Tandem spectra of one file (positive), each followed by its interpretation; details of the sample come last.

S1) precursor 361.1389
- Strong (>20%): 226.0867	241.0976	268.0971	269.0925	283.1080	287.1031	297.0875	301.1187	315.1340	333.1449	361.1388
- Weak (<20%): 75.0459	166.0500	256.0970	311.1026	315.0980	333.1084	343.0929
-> Likely formula C18H20N2O6 ([M+H]+, ion C18H21N2O6+). Confidence 0.96. tR 7.9 min.
Annotated peaks: 361.1388 = precursor; 333.1449 = C17H21N2O5+; 333.1084 = C16H17N2O6+; 315.1340 = C17H19N2O4+; 315.0980 = C16H15N2O5+; 311.1026 = C17H15N2O4+; 301.1187 = C16H17N2O4+; 297.0875 = C16H13N2O4+; 287.1031 = C15H15N2O4+; 283.1080 = C16H15N2O3+; 269.0925 = C15H13N2O3+; 268.0971 = C16H14NO3+; 256.0970 = C15H14NO3+; 241.0976 = C14H13N2O2+; 226.0867 = C14H12NO2+; 166.0500 = C8H8NO3+

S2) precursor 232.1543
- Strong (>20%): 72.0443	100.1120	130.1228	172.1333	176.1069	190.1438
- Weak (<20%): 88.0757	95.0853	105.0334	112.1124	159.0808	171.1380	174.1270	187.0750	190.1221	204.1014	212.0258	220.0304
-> The ion is C11H22NO4+. Class: Carboxylic acids and derivatives. Confidence 0.99. tR 8.0 min.
Annotated peaks: 190.1438 = C9H20NO3+; 172.1333 = C9H18NO2+; 171.1380 = C10H19O2+; 130.1228 = C7H16NO+; 112.1124 = C7H14N+; 105.0334 = C7H5O+; 100.1120 = C6H14N+; 95.0853 = C7H11+; 88.0757 = C4H10NO+; 72.0443 = C3H6NO+

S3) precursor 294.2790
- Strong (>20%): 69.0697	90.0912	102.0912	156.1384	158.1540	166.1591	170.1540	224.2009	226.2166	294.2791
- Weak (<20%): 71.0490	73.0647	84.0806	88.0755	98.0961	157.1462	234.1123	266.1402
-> The ion is C19H36NO+. Confidence 0.96. tR 9.0 min.
Annotated peaks: 294.2791 = precursor; 226.2166 = C14H28NO+; 224.2009 = C14H26NO+; 170.1540 = C10H20NO+; 166.1591 = C11H20N+; 158.1540 = C9H20NO+; 156.1384 = C9H18NO+; 102.0912 = C5H12NO+; 90.0912 = C4H12NO+; 88.0755 = C4H10NO+; 84.0806 = C5H10N+; 73.0647 = C4H9O+; 71.0490 = C4H7O+; 69.0697 = C5H9+

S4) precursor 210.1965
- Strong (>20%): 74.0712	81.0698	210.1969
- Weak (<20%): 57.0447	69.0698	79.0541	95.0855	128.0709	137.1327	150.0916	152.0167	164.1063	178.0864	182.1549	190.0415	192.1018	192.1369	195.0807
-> Likely formula C12H23N3 ([M+H]+, ion C12H24N3+). Confidence 0.98. tR 9.4 min.
Annotated peaks: 210.1969 = precursor; 137.1327 = C10H17+; 95.0855 = C7H11+; 81.0698 = C6H9+; 69.0698 = C5H9+; 57.0447 = C2H5N2+
Chance of each structure for C12H23N3 [M+H]+: CC(C)=CCCC(C)=CCN(C)C(=N)N (in silico) (0.21); other (0.79)

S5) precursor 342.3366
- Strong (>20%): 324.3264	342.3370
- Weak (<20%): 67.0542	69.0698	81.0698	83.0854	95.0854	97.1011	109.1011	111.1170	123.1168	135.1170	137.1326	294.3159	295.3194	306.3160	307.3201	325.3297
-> The ion is C21H44NO2+. Confidence 1.00. tR 9.6 min.
Annotated peaks: 342.3370 = precursor; 324.3264 = C21H42NO+; 306.3160 = C21H40N+; 294.3159 = C20H40N+; 109.1011 = C8H13+; 95.0854 = C7H11+; 81.0698 = C6H9+

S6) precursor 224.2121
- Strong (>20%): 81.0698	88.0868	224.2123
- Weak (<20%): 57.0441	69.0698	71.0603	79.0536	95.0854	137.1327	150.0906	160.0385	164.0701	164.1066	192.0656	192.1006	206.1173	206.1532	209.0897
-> Likely formula C13H25N3 ([M+H]+, ion C13H26N3+). Confidence 0.93. tR 9.7 min.
Annotated peaks: 224.2123 = precursor; 137.1327 = C10H17+; 95.0854 = C7H11+; 88.0868 = C3H10N3+; 81.0698 = C6H9+; 69.0698 = C5H9+

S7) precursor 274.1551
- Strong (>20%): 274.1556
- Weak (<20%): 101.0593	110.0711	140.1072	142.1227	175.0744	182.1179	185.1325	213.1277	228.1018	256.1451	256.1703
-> Formula C15H19N3O2 ([M+H]+), rings plus double bonds: 8. No structure assigned. tR 10.7 min.
Annotated peaks: 274.1556 = precursor; 256.1451 = C15H18N3O+; 228.1018 = C14H14NO2+; 185.1325 = C14H17+; 182.1179 = C10H16NO2+; 175.0744 = C11H11O2+; 142.1227 = C8H16NO+; 140.1072 = C8H14NO+; 110.0711 = C5H8N3+; 101.0593 = C5H9O2+

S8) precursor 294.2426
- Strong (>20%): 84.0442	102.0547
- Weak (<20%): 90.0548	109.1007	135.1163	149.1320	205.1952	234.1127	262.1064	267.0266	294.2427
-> Likely formula C18H31NO2 ([M+H]+, ion C18H32NO2+). Confidence 0.84. tR 11.0 min.
Annotated peaks: 294.2427 = precursor; 102.0547 = C4H8NO2+; 84.0442 = C4H6NO+
Chance of each structure for C18H31NO2 [M+H]+: CC(C)=CCCC(C)=CCCC(C)=CCNCCC(=O)O (in silico) (0.20); COC(=O)CNCC=C(C)CCC=C(C)CCC=C(C)C (0.04); other (0.76)

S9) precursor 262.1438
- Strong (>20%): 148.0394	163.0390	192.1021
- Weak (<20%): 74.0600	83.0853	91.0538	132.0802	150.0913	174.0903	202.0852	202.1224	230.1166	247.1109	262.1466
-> The ion is C15H20NO3+. Confidence 1.00. tR 11.4 min.
Annotated peaks: 262.1466 = precursor; 230.1166 = C14H16NO2+; 202.1224 = C13H16NO+; 202.0852 = C12H12NO2+; 192.1021 = C11H14NO2+; 174.0903 = C11H12NO+; 163.0390 = C9H7O3+; 150.0913 = C9H12NO+; 148.0394 = C8H6NO2+; 132.0802 = C9H10N+; 91.0538 = C7H7+; 83.0853 = C6H11+; 74.0600 = C3H8NO+

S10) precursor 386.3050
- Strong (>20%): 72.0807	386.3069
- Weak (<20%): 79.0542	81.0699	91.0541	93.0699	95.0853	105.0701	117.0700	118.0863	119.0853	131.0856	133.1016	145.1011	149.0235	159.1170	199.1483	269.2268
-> The ion is C25H40NO2+. Confidence 0.96. tR 11.6 min.
Annotated peaks: 386.3069 = precursor; 269.2268 = C20H29+; 199.1483 = C15H19+; 159.1170 = C12H15+; 145.1011 = C11H13+; 133.1016 = C10H13+; 131.0856 = C10H11+; 119.0853 = C9H11+; 118.0863 = C5H12NO2+; 117.0700 = C9H9+; 105.0701 = C8H9+; 95.0853 = C7H11+; 93.0699 = C7H9+; 91.0541 = C7H7+; 81.0699 = C6H9+; 79.0542 = C6H7+; 72.0807 = C4H10N+

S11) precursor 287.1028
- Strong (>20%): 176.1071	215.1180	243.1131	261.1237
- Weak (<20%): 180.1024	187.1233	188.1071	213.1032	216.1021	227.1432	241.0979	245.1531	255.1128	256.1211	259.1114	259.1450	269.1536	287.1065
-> The ion is C15H15N2O4+. Confidence 0.96. tR 11.9 min.
Annotated peaks: 243.1131 = C14H15N2O2+; 241.0979 = C14H13N2O2+; 216.1021 = C13H14NO2+; 215.1180 = C13H15N2O+; 188.1071 = C12H14NO+; 187.1233 = C12H15N2+

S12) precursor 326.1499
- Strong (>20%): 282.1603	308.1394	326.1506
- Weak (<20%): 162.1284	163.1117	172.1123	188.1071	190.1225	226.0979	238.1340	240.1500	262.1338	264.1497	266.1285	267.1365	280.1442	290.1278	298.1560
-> Likely formula C18H19N3O3 ([M+H]+, ion C18H20N3O3+). Confidence 0.95. tR 12.1 min.
Annotated peaks: 326.1506 = precursor; 308.1394 = C18H18N3O2+; 290.1278 = C18H16N3O+; 282.1603 = C17H20N3O+; 280.1442 = C17H18N3O+; 267.1365 = C16H17N3O+•; 266.1285 = C16H16N3O+; 264.1497 = C17H18N3+; 262.1338 = C17H16N3+; 240.1500 = C15H18N3+; 238.1340 = C15H16N3+; 226.0979 = C13H12N3O+; 190.1225 = C12H16NO+; 188.1071 = C12H14NO+; 172.1123 = C12H14N+; 163.1117 = C11H15O+; 162.1284 = C11H16N+

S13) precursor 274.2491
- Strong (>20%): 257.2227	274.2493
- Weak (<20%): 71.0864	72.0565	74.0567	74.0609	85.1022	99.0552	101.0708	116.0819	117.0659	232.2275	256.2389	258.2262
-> Likely formula C14H31N3O2 ([M+H]+, ion C14H32N3O2+). Confidence 0.99. tR 12.1 min.
Annotated peaks: 274.2493 = precursor; 257.2227 = C14H29N2O2+; 232.2275 = C13H30NO2+; 117.0659 = C4H9N2O2+; 116.0819 = C4H10N3O+; 101.0708 = C4H9N2O+; 99.0552 = C4H7N2O+; 74.0609 = C3H8NO+
Chance of each structure for C14H31N3O2 [M+H]+: 2-(3-decoxy-2-hydroxypropyl)guanidine, CCCCCCCCCCOCC(O)CN=C(N)N (0.48); other (0.52)

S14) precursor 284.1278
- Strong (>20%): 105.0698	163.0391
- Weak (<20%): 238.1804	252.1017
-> Likely formula C17H17NO3 ([M+H]+, ion C17H18NO3+). Confidence 1.00. tR 12.2 min.
Annotated peaks: 252.1017 = C16H14NO2+; 163.0391 = C9H7O3+; 105.0698 = C8H9+
Chance of each structure for C17H17NO3 [M+H]+: methyl 2-(2-phenylethylcarbamoyl)benzoate, COC(=O)c1ccccc1C(=O)NCCc1ccccc1 (0.30); 3-(3,4-dihydroxyphenyl)-N-(2-phenylethyl)prop-2-enamide, O=C(C=Cc1ccc(O)c(O)c1)NCCc1ccccc1 (0.04); methyl 4-(2-phenylethylcarbamoyl)benzoate, COC(=O)c1ccc(C(=O)NCCc2ccccc2)cc1 (0.04); other (0.62)

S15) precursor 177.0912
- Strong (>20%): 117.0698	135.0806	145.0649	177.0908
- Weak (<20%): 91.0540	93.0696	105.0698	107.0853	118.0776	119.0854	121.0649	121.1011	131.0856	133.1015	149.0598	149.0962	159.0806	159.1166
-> The ion is C11H13O2+. Confidence 1.00. tR 12.9 min.
Annotated peaks: 177.0908 = precursor; 159.0806 = C11H11O+; 149.0962 = C10H13O+; 149.0598 = C9H9O2+; 145.0649 = C10H9O+; 135.0806 = C9H11O+; 133.1015 = C10H13+; 131.0856 = C10H11+; 121.1011 = C9H13+; 121.0649 = C8H9O+; 119.0854 = C9H11+; 118.0776 = C9H10+•; 117.0698 = C9H9+; 107.0853 = C8H11+; 105.0698 = C8H9+; 93.0696 = C7H9+; 91.0540 = C7H7+

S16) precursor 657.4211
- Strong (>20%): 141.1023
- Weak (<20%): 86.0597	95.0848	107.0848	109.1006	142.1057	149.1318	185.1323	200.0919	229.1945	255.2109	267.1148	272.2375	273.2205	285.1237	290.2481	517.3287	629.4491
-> Not annotated. tR 13.2 min.

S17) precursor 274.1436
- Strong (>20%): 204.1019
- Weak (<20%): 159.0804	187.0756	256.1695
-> The ion is C16H20NO3+. Confidence 0.99. tR 13.8 min.
Annotated peaks: 204.1019 = C12H14NO2+

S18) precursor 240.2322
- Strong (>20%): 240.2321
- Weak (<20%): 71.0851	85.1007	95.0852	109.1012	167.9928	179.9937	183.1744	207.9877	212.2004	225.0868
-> The ion is C15H30NO+. Confidence 0.91. tR 13.8 min.
Annotated peaks: 240.2321 = precursor; 212.2004 = C13H26NO+; 183.1744 = C12H23O+; 109.1012 = C8H13+; 95.0852 = C7H11+; 85.1007 = C6H13+; 71.0851 = C5H11+
Chance of each structure: N-cyclopropyldodecanamide, CCCCCCCCCCCC(=O)NC1CC1 as [M+H]+ (0.14); Lauric isopropanolamide, CCCCCCCCCCCC(=O)NCC(C)O as [M+H-H2O]+ (0.04); other (0.82)

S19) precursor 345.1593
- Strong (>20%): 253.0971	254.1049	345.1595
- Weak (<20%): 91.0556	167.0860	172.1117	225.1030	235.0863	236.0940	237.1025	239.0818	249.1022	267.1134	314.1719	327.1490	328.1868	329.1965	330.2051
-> Likely formula C22H20N2O2 ([M+H]+, ion C22H21N2O2+). Confidence 0.90. tR 14.3 min.
Annotated peaks: 345.1595 = precursor; 327.1490 = C22H19N2O+; 267.1134 = C16H15N2O2+; 254.1049 = C15H14N2O2+•; 253.0971 = C15H13N2O2+; 249.1022 = C16H13N2O+; 239.0818 = C14H11N2O2+; 235.0863 = C15H11N2O+; 172.1117 = C12H14N+

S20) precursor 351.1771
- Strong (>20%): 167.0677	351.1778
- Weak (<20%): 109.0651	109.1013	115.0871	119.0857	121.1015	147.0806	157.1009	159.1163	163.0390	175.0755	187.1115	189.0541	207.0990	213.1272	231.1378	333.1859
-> Likely formula C17H28O6 ([M+Na]+, ion C17H28NaO6+). Confidence 0.95. tR 14.4 min.
Annotated peaks: 351.1778 = precursor; 207.0990 = C10H16NaO3+; 167.0677 = C7H12NaO3+; 163.0390 = C9H7O3+

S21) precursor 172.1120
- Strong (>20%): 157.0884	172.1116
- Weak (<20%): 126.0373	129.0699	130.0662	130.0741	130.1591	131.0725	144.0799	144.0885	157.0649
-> The ion is C12H14N+. Confidence 0.99. tR 14.7 min.
Annotated peaks: 172.1116 = precursor; 157.0884 = C11H11N+•; 144.0799 = C10H10N+

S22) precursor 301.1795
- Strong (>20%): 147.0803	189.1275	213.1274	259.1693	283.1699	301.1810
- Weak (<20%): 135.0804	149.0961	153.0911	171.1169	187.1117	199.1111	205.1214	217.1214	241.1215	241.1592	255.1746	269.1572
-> The ion is C19H25O3+. Confidence 1.00. tR 14.8 min.
Annotated peaks: 301.1810 = precursor; 283.1699 = C19H23O2+; 259.1693 = C17H23O2+; 255.1746 = C18H23O+; 241.1592 = C17H21O+; 241.1215 = C16H17O2+; 217.1214 = C14H17O2+; 213.1274 = C15H17O+; 205.1214 = C13H17O2+; 199.1111 = C14H15O+; 189.1275 = C13H17O+; 187.1117 = C13H15O+; 171.1169 = C13H15+; 153.0911 = C9H13O2+; 149.0961 = C10H13O+; 147.0803 = C10H11O+; 135.0804 = C9H11O+

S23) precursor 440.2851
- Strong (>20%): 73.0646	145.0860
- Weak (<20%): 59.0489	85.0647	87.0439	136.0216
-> Likely formula C20H38O9 ([M+NH4]+, ion C20H42NO9+). Confidence 0.79. tR 15.5 min.
Annotated peaks: 145.0860 = C7H13O3+; 87.0439 = C4H7O2+; 73.0646 = C4H9O+

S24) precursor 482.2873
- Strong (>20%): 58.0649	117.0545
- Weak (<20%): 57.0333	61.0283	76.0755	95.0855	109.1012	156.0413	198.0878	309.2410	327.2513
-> Likely formula C22H44NO8P ([M+H]+, ion C22H45NO8P+). Confidence 0.91. tR 15.6 min.
Annotated peaks: 117.0545 = C5H9O3+; 76.0755 = C3H10NO+; 58.0649 = C3H8N+; 57.0333 = C3H5O+

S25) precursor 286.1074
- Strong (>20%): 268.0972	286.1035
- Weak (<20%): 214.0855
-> Likely formula C16H15NO4 ([M+H]+, ion C16H16NO4+). Confidence 0.91. tR 15.6 min.
Annotated peaks: 268.0972 = C16H14NO3+; 214.0855 = C13H12NO2+
Chance of each structure for C16H15NO4 [M+H]+: Coumarin 343, O=C(O)c1cc2cc3c4c(c2oc1=O)CCCN4CCC3 (0.21); other (0.79)

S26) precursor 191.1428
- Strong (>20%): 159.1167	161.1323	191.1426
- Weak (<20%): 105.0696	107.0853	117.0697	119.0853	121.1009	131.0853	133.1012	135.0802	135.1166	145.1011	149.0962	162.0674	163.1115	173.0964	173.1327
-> The ion is C13H19O+. Confidence 1.00. tR 15.8 min.
Annotated peaks: 191.1426 = precursor; 173.1327 = C13H17+; 163.1115 = C11H15O+; 161.1323 = C12H17+; 159.1167 = C12H15+; 149.0962 = C10H13O+; 145.1011 = C11H13+; 135.1166 = C10H15+; 135.0802 = C9H11O+; 133.1012 = C10H13+; 131.0853 = C10H11+; 121.1009 = C9H13+; 119.0853 = C9H11+; 117.0697 = C9H9+; 107.0853 = C8H11+; 105.0696 = C8H9+

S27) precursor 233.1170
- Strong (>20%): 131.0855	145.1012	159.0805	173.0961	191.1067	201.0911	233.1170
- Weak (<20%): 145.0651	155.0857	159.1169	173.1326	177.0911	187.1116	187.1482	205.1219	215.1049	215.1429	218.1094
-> The ion is C14H17O3+. Confidence 1.00. tR 15.9 min.
Annotated peaks: 233.1170 = precursor; 205.1219 = C13H17O2+; 201.0911 = C13H13O2+; 191.1067 = C12H15O2+; 187.1116 = C13H15O+; 177.0911 = C11H13O2+; 173.0961 = C12H13O+; 159.1169 = C12H15+; 159.0805 = C11H11O+; 155.0857 = C12H11+; 145.1012 = C11H13+; 145.0651 = C10H9O+; 131.0855 = C10H11+

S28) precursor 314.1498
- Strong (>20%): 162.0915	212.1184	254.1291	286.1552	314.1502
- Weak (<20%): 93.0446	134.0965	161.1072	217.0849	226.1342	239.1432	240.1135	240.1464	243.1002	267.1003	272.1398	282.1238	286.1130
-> Likely formula C17H19N3O3 ([M+H]+, ion C17H20N3O3+). Confidence 0.76. tR 16.4 min.
Annotated peaks: 314.1502 = precursor; 286.1552 = C16H20N3O2+; 282.1238 = C16H16N3O2+; 272.1398 = C15H18N3O2+; 254.1291 = C15H16N3O+; 240.1135 = C14H14N3O+; 226.1342 = C14H16N3+; 217.0849 = C13H13O3+; 212.1184 = C13H14N3+; 162.0915 = C10H12NO+; 161.1072 = C10H13N2+; 134.0965 = C9H12N+; 93.0446 = C5H5N2+

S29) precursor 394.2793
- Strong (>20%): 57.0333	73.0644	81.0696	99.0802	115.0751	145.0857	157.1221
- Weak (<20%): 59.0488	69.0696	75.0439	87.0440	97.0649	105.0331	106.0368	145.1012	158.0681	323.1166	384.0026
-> Likely formula C19H36O7 ([M+NH4]+, ion C19H40NO7+). Confidence 0.97. tR 16.8 min.
Annotated peaks: 157.1221 = C9H17O2+; 145.1012 = C11H13+; 145.0857 = C7H13O3+; 115.0751 = C6H11O2+; 105.0331 = C7H5O+; 99.0802 = C6H11O+; 97.0649 = C6H9O+; 87.0440 = C4H7O2+; 81.0696 = C6H9+; 75.0439 = C3H7O2+; 73.0644 = C4H9O+; 69.0696 = C5H9+; 59.0488 = C3H7O+; 57.0333 = C3H5O+

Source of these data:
Source given for the study: environmental samples
Mass spectrometer: Q Exactive
Preparation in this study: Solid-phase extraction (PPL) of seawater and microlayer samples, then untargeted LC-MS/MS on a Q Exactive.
Run details: extract: solid-phase extraction (PPL); setting: seaspray mesocosm; material: total organic matter
Study: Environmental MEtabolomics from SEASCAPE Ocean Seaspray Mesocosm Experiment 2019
